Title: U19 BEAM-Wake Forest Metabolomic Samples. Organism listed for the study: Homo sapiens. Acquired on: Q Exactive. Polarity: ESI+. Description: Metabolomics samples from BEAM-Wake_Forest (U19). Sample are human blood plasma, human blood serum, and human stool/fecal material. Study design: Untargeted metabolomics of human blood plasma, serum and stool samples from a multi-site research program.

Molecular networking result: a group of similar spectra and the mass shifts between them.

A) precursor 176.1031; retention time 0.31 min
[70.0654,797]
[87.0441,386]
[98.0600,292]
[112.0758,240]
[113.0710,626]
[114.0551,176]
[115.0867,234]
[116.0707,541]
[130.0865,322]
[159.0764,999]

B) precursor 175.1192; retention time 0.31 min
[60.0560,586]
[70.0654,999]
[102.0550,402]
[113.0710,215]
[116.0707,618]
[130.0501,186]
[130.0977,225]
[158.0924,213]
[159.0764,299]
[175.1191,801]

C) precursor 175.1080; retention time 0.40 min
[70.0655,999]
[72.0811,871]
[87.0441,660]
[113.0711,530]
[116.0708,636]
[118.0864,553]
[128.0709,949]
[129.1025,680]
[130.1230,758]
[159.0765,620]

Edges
A = B +O -HN (0.9840)
A = C +N -CH (0.9951)

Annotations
B: [M+H]+ of C6H14N4O2. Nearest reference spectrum Arginine, C(N)(CCCNC(=N)N)C(=O)O; the fit is partial, so an isomer is as likely. Belongs to Carboxylic acids and derivatives.
A: Tentative: Citrulline (C6H13N3O3, [M+H]+), NC(=O)NCCCC(N)C(=O)O, or a close isomer. Compound class: Carboxylic acids and derivatives.
C: Likely formula C7H14N2O3 ([M+H]+, ion C7H15N2O3+). Likely class: Carboxylic acids and derivatives.
